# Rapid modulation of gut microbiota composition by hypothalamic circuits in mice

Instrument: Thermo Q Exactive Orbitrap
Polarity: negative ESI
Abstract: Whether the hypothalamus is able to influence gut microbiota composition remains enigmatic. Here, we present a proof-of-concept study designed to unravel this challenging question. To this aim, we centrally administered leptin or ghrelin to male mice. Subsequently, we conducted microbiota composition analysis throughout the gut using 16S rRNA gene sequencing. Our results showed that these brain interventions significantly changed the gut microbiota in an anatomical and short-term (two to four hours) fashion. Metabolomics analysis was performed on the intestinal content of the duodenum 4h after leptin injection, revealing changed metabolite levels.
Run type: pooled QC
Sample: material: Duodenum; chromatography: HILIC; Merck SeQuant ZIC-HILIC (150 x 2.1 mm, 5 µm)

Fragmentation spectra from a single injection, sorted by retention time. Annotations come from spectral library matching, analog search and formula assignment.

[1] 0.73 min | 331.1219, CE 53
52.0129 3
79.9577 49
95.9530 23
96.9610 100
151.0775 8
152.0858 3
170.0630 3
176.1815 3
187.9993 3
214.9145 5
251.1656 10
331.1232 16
C15H23O6S-; most likely C15H24O6S as [M-H]-. No structure assigned. (p = 0.95).
Assigned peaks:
  331.1232 C15H23O6S- (precursor)
  251.1656 C15H23O3- (SO3 lost)
  151.0775 C9H11O2-
  96.9610 HO4S-

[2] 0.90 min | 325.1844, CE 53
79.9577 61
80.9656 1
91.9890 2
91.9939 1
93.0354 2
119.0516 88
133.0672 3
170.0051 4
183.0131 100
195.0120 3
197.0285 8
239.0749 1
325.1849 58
C18H29O3S-; most likely C18H30O3S as [M-H]-. No structure assigned. Class: Benzene and substituted derivatives. (p = 0.98).
Assigned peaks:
  325.1849 C18H29O3S- (precursor)
  197.0285 C9H9O3S-
  183.0131 C8H7O3S-
Chance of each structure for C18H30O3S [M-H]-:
  4-dodecan-3-ylbenzenesulfonic acid, CCCCCCCCCC(CC)c1ccc(S(=O)(=O)O)cc1 (0.14)
  2-dodecan-3-ylbenzenesulfonic acid, CCCCCCCCCC(CC)c1ccccc1S(=O)(=O)O (0.05)
  4-dodecan-2-ylbenzenesulfonic acid, CCCCCCCCCCC(C)c1ccc(S(=O)(=O)O)cc1 (0.05)
  something else (0.76)

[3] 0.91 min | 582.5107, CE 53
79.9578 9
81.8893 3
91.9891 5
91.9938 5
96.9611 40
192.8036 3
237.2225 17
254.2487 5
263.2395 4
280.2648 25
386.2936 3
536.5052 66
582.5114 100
Composition C35H68NO5-; not identified further. Class: Sphingolipids. (p = 1.00).
Assigned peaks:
  582.5114 C35H68NO5- (precursor)
  536.5052 C34H66NO3- (CH2O2 lost)
  280.2648 C18H34NO-
  254.2487 C16H32NO-
  237.2225 C16H29O-

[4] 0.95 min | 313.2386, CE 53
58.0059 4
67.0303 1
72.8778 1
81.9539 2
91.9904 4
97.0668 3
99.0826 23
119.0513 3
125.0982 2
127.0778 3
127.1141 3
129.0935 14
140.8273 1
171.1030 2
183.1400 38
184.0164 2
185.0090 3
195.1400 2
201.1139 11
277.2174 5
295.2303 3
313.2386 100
Composition C18H33O4-; not identified further. Class: Fatty Acyls. (p = 1.00).
Assigned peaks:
  313.2386 C18H33O4- (precursor)
  277.2174 C18H29O2- (2 H2O lost)
  201.1139 C10H17O4-
  195.1400 C12H19O2-
  183.1400 C11H19O2-
  171.1030 C9H15O3-
  125.0982 C8H13O-
  119.0513 C8H7O-
  99.0826 C6H11O-
  97.0668 C6H9O-

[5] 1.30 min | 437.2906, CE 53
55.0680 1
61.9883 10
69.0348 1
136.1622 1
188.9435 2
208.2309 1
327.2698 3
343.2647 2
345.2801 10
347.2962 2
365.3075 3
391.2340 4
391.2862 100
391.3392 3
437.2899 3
[M+HCOO]- of Deoxycholic acid (C24H40O4); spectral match. CC(CCC(=O)O)C1CCC2C3CCC4CC(O)CCC4(C)C3CC(O)C12C Could also be Isodeoxycholic acid (CC(CCC(=O)O)C1CCC2C3C(O)CC4CCCCC4(C)C3CC(O)C12C). Compound class: Lipids and lipid-like molecules > Steroids and steroid derivatives.
Assigned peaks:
  437.2899 C25H41O6- (precursor)
  391.2862 C24H39O4- (CH2O2 lost)
  347.2962 C23H39O2- (C2H2O4 lost)
  345.2801 C23H37O2- (C2H4O4 lost)
  343.2647 C23H35O2- (C2H6O4 lost)
  327.2698 C23H35O-

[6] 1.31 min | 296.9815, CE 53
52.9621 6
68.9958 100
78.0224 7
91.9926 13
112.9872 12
Composition C5H4F6NaO6-; not identified further. This ion alone may not settle the call. (p = 0.96)

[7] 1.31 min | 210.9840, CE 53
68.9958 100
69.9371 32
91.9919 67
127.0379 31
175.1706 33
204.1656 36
Composition C4HF6O3-; not identified further. This ion alone may not settle the call. (p = 0.95).
Assigned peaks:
  68.9958 CF3-

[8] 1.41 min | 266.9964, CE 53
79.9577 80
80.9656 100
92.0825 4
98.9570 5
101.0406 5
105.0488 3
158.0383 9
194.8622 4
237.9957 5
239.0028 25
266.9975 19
C11H7O6S-; most likely C11H8O6S as [M-H]-. No structure assigned. Class: Naphthalenes. (p = 0.99).
Assigned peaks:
  266.9975 C11H7O6S- (precursor)
  239.0028 C10H7O5S- (CO lost)
  101.0406 C8H5-
  80.9656 HO3S-

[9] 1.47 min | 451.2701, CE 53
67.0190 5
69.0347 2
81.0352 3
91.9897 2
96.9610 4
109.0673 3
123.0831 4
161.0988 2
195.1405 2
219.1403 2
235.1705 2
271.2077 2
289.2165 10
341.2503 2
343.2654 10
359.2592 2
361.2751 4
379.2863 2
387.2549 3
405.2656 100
Composition C25H39O7-; not identified further. Class: Steroids and steroid derivatives. (p = 1.00).
Assigned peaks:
  405.2656 C24H37O5- (CH2O2 lost)
  361.2751 C23H37O3- (C2H2O4 lost)
  343.2654 C23H35O2-
  67.0190 C4H3O-

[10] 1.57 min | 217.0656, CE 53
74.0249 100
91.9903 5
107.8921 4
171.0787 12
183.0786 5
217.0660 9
C8H13N2O3S-; most likely C8H14N2O3S as [M-H]-. No structure assigned. Class: Carboxylic acids and derivatives. (p = 0.98).
Assigned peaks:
  217.0660 C8H13N2O3S- (precursor)
  183.0786 C8H11N2O3- (H2S lost)
  74.0249 C2H4NO2-
Chance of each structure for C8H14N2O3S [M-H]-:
  CC1(C)SCNC1C(=O)NCC(=O)O (in silico) (0.15)
  something else (0.85)

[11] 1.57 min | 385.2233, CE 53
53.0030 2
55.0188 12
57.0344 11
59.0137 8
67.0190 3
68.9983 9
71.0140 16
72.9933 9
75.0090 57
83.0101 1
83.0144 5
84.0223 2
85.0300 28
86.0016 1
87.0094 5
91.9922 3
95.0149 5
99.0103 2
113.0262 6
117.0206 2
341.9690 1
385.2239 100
Ion formula probably C20H33O7-. (p = 0.67).
Assigned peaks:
  385.2239 C20H33O7- (precursor)
  95.0149 C5H3O2-
  87.0094 C3H3O3-
  85.0300 C4H5O2-
  83.0144 C4H3O2-
  75.0090 C2H3O3-
  72.9933 C2HO3-
  71.0140 C3H3O2-
  68.9983 C3HO2-
  67.0190 C4H3O-
  59.0137 C2H3O2-
  57.0344 C3H5O-
  55.0188 C3H3O-

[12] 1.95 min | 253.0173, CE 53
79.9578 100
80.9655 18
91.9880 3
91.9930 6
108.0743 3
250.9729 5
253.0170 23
C11H9O5S-; most likely C11H10O5S as [M-H]-. No structure assigned. (p = 0.98).
Assigned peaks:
  253.0170 C11H9O5S- (precursor)
  80.9655 HO3S-
Chance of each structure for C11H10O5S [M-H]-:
  menadione sulfonic acid, CC1(S(=O)(=O)O)CC(=O)c2ccccc2C1=O (0.21)
  something else (0.79)

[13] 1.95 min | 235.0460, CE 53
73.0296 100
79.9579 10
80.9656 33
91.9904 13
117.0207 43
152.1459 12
Composition C8H11O8-; not identified further. (p = 0.98).
Assigned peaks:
  73.0296 C3H5O2-

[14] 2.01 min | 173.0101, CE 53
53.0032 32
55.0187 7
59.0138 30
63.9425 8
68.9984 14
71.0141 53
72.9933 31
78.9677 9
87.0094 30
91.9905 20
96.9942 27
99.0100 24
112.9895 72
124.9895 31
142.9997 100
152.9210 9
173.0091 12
Composition C6H5O6-; not identified further. Class: Lactones. (p = 0.92).
Assigned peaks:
  173.0091 C6H5O6- (precursor)
  142.9997 C5H3O5- (CH2O lost)
  87.0094 C3H3O3- (C3H2O3 lost)
  72.9933 C2HO3-
  71.0141 C3H3O2-
  68.9984 C3HO2-
  59.0138 C2H3O2-
  55.0187 C3H3O-
  53.0032 C3HO-

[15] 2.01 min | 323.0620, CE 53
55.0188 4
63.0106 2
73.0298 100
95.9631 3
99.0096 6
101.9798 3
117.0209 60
Composition C11H15O11-; not identified further. This ion alone may not settle the call. (p = 0.93).
Assigned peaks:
  99.0096 C4H3O3-
  73.0298 C3H5O2-

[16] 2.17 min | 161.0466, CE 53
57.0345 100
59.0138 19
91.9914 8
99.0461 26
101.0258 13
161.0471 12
Composition C6H9O5-; not identified further. (p = 0.91).
Assigned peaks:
  161.0471 C6H9O5- (precursor)
  99.0461 C5H7O2- (CH2O3 lost)
  59.0138 C2H3O2-
  57.0345 C3H5O-

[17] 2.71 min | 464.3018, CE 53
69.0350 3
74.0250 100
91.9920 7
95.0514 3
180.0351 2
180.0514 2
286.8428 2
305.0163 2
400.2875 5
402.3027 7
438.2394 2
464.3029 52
[M-H]-, C26H43NO6, C12(C)C(O)CC3C(C(O)CC4CC(O)CCC43C)C1CCC2C(C)CCC(=O)NCC(=O)O, glycocholic acid [level 2]. Belongs to Lipids and lipid-like molecules / Steroids and steroid derivatives.
Assigned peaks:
  464.3029 C26H42NO6- (precursor)
  402.3027 C25H40NO3- (CH2O3 lost)
  74.0250 C2H4NO2- glycinate
  69.0350 C4H5O-

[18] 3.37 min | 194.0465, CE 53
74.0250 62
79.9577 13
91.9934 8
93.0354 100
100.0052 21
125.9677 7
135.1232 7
Composition C9H8NO4-; not identified further. Class: Carboxylic acids and derivatives. (p = 0.98).
Assigned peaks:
  93.0354 C6H5O-
  74.0250 C2H4NO2-

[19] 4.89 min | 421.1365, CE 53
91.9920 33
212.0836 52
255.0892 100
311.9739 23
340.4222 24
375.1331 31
Composition C18H21N4O8-; not identified further. Class: Pteridines and derivatives. (p = 0.99).
Assigned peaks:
  255.0892 C13H11N4O2-
  212.0836 C12H10N3O-

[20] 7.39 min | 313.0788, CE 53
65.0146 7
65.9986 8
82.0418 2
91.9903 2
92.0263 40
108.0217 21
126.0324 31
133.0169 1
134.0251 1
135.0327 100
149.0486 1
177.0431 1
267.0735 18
Composition C11H13N4O7-; not identified further. Class: Purine nucleosides. (p = 1.00).
Assigned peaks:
  267.0735 C10H11N4O5- (CH2O2 lost)
  135.0327 C7H5NO2-•
  126.0324 C6H6O3-•
  108.0217 C6H4O2-•
  92.0263 C4H2N3-
  65.9986 C3NO-
  65.0146 C3HN2-
